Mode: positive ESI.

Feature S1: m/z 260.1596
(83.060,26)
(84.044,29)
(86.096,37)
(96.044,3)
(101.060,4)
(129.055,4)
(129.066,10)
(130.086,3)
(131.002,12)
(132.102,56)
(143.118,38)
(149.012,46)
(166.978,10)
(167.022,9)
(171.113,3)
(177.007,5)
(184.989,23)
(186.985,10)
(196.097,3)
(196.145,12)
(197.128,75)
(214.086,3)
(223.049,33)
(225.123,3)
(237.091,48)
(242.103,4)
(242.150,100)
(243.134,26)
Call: C11H22N3O4+; most likely C11H21N3O4 as [M+H]+. No structure assigned. Class: Carboxylic acids and derivatives. RT 144 s.
Peak formulas, by exact mass: 243.134 C11H19N2O4+ (NH3 lost) | 242.150 C11H20N3O3+ (H2O lost) | 197.128 C10H17N2O2+ (CH5NO2 lost) | 196.145 C10H18N3O+ (CH2O2 + H2O lost) | 143.118 C7H15N2O+ | 132.102 C6H14NO2+ | 129.066 C5H9N2O2+ | 86.096 C5H12N+ | 84.044 C4H6NO+ | 83.060 C4H7N2+

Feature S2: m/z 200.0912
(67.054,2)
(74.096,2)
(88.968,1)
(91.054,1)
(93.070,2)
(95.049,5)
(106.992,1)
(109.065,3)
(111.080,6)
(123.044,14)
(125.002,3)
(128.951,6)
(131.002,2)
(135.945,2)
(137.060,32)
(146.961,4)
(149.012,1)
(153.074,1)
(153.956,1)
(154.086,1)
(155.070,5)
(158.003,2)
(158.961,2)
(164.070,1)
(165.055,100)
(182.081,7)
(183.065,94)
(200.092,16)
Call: Ion formula C9H14NO4+; adduct and structure open. RT 151 s.
Peak formulas, by exact mass: 200.092 precursor | 183.065 C9H11O4+ (NH3 lost) | 182.081 C9H12NO3+ (H2O lost) | 165.055 C9H9O3+ (H2O + NH3 lost) | 155.070 C8H11O3+ (CH3NO lost) | 137.060 C8H9O2+ (CH5NO2 lost) | 123.044 C7H7O2+ (C2H7NO2 lost) | 111.080 C7H11O+ (C2H3NO3 lost) | 95.049 C6H7O+

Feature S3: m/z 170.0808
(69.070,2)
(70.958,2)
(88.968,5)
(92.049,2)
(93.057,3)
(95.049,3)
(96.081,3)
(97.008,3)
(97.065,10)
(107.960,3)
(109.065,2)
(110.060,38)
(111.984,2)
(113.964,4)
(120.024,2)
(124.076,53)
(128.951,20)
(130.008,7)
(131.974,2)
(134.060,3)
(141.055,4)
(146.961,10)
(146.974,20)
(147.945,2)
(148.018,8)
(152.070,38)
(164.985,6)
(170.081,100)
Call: Ion formula C8H12NO3+; adduct and structure open. RT 151 s.
Peak formulas, by exact mass: 170.081 precursor | 152.070 C8H10NO2+ (H2O lost) | 141.055 C7H9O3+ (CH3N lost) | 134.060 C8H8NO+ (2 H2O lost) | 124.076 C7H10NO+ (CH2O2 lost) | 110.060 C6H8NO+ (C2H4O2 lost) | 97.065 C6H9O+ (C2H3NO2 lost) | 96.081 C6H10N+ (C2H2O3 lost) | 95.049 C6H7O+ (C2H5NO2 lost)

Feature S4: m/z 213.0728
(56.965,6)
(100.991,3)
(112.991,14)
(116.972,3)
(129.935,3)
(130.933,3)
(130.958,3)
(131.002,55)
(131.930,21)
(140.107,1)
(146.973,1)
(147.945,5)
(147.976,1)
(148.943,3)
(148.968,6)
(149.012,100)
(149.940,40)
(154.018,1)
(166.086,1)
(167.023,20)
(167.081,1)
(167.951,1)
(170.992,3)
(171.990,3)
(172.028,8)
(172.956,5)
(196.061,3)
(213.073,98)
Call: No confident match or formula. RT 154 s.

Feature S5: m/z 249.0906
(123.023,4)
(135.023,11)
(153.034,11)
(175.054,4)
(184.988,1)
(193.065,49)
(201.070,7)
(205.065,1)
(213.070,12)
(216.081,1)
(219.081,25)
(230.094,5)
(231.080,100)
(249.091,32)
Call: Level 4: C17H12O2 | [M+H]+. RT 157 s.
Peak formulas, by exact mass: 249.091 precursor | 231.080 C17H11O+ (H2O lost) | 219.081 C16H11O+ (CH2O lost) | 213.070 C17H9+ (2 H2O lost) | 201.070 C16H9+ (CH4O2 lost) | 193.065 C14H9O+ (C3H4O lost)

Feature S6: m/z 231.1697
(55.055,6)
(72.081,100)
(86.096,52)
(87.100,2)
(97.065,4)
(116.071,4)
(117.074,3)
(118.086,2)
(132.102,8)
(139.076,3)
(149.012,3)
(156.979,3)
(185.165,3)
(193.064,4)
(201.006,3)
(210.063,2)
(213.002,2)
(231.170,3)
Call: [M+H]+ of ValylIsoleucine (C11H22N2O3); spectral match. CCC(C)C(NC(=O)C(N)C(C)C)C(=O)O No standard was run, so an isomer is possible. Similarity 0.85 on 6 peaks. RT 158 s.
Peak formulas, by exact mass: 231.170 precursor | 185.165 C10H21N2O+ (CH2O2 lost) | 132.102 C6H14NO2+ (C5H9NO lost) | 116.071 C5H10NO2+ | 86.096 C5H12N+ | 72.081 C4H10N+ | 55.055 C4H7+

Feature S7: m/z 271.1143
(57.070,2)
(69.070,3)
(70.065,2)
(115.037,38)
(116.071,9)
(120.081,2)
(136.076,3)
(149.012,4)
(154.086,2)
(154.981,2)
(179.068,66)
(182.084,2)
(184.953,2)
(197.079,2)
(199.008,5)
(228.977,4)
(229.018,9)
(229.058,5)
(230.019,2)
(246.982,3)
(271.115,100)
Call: C11H20NaO6+; most likely C11H20O6 as [M+Na]+. No structure assigned. RT 159 s.
Peak formulas, by exact mass: 271.115 precursor | 179.068 C8H12NaO3+ (C3H8O3 lost) | 115.037 C3H8NaO3+ | 69.070 C5H9+

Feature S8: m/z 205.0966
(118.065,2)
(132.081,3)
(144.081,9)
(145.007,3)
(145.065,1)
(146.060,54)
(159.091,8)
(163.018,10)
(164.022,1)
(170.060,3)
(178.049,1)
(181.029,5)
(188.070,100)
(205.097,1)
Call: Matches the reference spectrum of Tryptophan. Formula C11H12N2O2, ion [M+H]+, structure NC(Cc1c[nH]c2ccccc12)C(=O)O. Alternative with the same formula: O=C(O)CNCc1c[nH]c2ccccc12. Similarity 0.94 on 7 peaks. RT 159 s.
Peak formulas, by exact mass: 205.097 precursor | 188.070 C11H10NO2+ (NH3 lost) | 170.060 C11H8NO+ (H2O + NH3 lost) | 159.091 C10H11N2+ (CH2O2 lost) | 146.060 C9H8NO+ (C2H5NO lost) | 144.081 C10H10N+ (CH3NO2 lost) | 132.081 C9H10N+ (C2H3NO2 lost) | 118.065 C8H8N+ (C3H5NO2 lost)

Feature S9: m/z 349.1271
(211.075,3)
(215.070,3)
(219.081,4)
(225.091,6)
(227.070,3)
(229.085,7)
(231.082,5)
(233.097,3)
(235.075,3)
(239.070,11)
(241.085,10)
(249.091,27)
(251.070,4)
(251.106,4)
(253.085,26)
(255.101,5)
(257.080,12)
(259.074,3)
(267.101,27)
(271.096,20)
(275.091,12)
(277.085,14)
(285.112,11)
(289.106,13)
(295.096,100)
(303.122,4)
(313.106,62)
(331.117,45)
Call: Ion formula C18H21O7+; adduct and structure open. RT 163 s.
Peak formulas, by exact mass: 331.117 C18H19O6+ (H2O lost) | 313.106 C18H17O5+ (2 H2O lost) | 295.096 C18H15O4+ (3 H2O lost) | 289.106 C16H17O5+ (C2H4O2 lost) | 285.112 C17H17O4+ (CH2O2 + H2O lost) | 277.085 C18H13O3+ (H8O4 lost) | 275.091 C15H15O5+ (C3H6O2 lost) | 271.096 C16H15O4+ (C2H6O3 lost) | 267.101 C17H15O3+ (CH6O4 lost) | 257.080 C15H13O4+ (C3H8O3 lost) | 255.101 C16H15O3+ (C2H6O4 lost) | 253.085 C16H13O3+ (C2H8O4 lost) | 249.091 C17H13O2+ | 241.085 C15H13O3+ | 239.070 C15H11O3+ | 229.085 C14H13O3+ | 225.091 C15H13O2+ | 219.081 C16H11O+

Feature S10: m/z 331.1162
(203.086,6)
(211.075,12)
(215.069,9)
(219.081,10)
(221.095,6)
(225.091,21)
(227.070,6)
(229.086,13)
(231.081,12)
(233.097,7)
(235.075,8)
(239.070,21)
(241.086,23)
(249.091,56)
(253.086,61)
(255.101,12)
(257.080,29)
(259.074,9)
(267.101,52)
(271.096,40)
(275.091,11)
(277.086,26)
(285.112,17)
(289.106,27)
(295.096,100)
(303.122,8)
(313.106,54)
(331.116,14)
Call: Ion formula C18H19O6+; adduct and structure open. RT 164 s.
Peak formulas, by exact mass: 331.116 precursor | 313.106 C18H17O5+ (H2O lost) | 303.122 C17H19O5+ (CO lost) | 295.096 C18H15O4+ (2 H2O lost) | 289.106 C16H17O5+ (C2H2O lost) | 285.112 C17H17O4+ (CH2O2 lost) | 277.086 C18H13O3+ (3 H2O lost) | 275.091 C15H15O5+ (C3H4O lost) | 271.096 C16H15O4+ (C2H4O2 lost) | 267.101 C17H15O3+ (CH2O2 + H2O lost) | 259.074 C18H11O2+ (H8O4 lost) | 257.080 C15H13O4+ (C3H6O2 lost) | 255.101 C16H15O3+ (C2H4O3 lost) | 253.086 C16H13O3+ (C2H6O3 lost) | 249.091 C17H13O2+ (CH6O4 lost) | 241.086 C15H13O3+ (C3H6O3 lost) | 239.070 C15H11O3+ (C3H8O3 lost) | 235.075 C16H11O2+ (C2H8O4 lost) | 231.081 C17H11O+ | 229.086 C14H13O3+ | 227.070 C14H11O3+ | 225.091 C15H13O2+ | 221.095 C16H13O+ | 219.081 C16H11O+ | 215.069 C13H11O3+ | 211.075 C14H11O2+ | 203.086 C16H11+

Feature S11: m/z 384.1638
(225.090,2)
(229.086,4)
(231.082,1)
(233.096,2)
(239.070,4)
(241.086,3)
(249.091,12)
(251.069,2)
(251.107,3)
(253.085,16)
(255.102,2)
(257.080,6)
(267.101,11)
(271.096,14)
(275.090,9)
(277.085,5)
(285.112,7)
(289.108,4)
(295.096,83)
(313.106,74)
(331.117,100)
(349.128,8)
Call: C18H26NO8+; most likely C18H22O8 as [M+NH4]+. No structure assigned. RT 164 s.
Peak formulas, by exact mass: 349.128 C18H21O7+ (H2O + NH3 lost) | 331.117 C18H19O6+ (2 H2O + NH3 lost) | 313.106 C18H17O5+ (H9NO3 lost) | 295.096 C18H15O4+ (H11NO4 lost) | 285.112 C17H17O4+ (CH9NO4 lost) | 275.090 C15H15O5+ | 271.096 C16H15O4+ | 267.101 C17H15O3+ | 257.080 C15H13O4+ | 253.085 C16H13O3+ | 249.091 C17H13O2+ | 239.070 C15H11O3+
Chance of each structure for C18H22O8 [M+NH4]+: 3-[2,3,4-tris(2-carboxyethyl)phenyl]propanoic acid, O=C(O)CCc1ccc(CCC(=O)O)c(CCC(=O)O)c1CCC(=O)O: 7% | OCc1c(-c2c(CO)c(CO)c(CO)c(CO)c2CO)ccc(O)c1O: 4% | something else: 89%

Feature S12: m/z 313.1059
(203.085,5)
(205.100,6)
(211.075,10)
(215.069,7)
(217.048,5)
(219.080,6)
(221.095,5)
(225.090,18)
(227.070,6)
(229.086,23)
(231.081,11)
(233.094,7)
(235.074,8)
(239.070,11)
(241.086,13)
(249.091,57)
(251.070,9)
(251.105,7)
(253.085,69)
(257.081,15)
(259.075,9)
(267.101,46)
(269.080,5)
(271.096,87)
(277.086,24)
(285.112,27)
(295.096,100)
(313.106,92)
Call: Ion formula C18H17O5+; adduct and structure open. RT 164 s.
Peak formulas, by exact mass: 313.106 precursor | 295.096 C18H15O4+ (H2O lost) | 285.112 C17H17O4+ (CO lost) | 277.086 C18H13O3+ (2 H2O lost) | 271.096 C16H15O4+ (C2H2O lost) | 269.080 C16H13O4+ (C2H4O lost) | 267.101 C17H15O3+ (CH2O2 lost) | 259.075 C18H11O2+ (3 H2O lost) | 257.081 C15H13O4+ (C3H4O lost) | 253.085 C16H13O3+ (C2H4O2 lost) | 251.070 C16H11O3+ (C2H6O2 lost) | 249.091 C17H13O2+ (CH2O2 + H2O lost) | 241.086 C15H13O3+ (C3H4O2 lost) | 239.070 C15H11O3+ (C3H6O2 lost) | 229.086 C14H13O3+ (C4H4O2 lost) | 227.070 C14H11O3+ (C4H6O2 lost) | 225.090 C15H13O2+ (C3H4O3 lost) | 221.095 C16H13O+ (C2H4O4 lost) | 219.080 C16H11O+ (C2H6O4 lost) | 211.075 C14H11O2+ | 205.100 C16H13+ | 203.085 C16H11+

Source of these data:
Organism or sample type: Ceratotherium simum
Acquired on: Q Exactive
Preparation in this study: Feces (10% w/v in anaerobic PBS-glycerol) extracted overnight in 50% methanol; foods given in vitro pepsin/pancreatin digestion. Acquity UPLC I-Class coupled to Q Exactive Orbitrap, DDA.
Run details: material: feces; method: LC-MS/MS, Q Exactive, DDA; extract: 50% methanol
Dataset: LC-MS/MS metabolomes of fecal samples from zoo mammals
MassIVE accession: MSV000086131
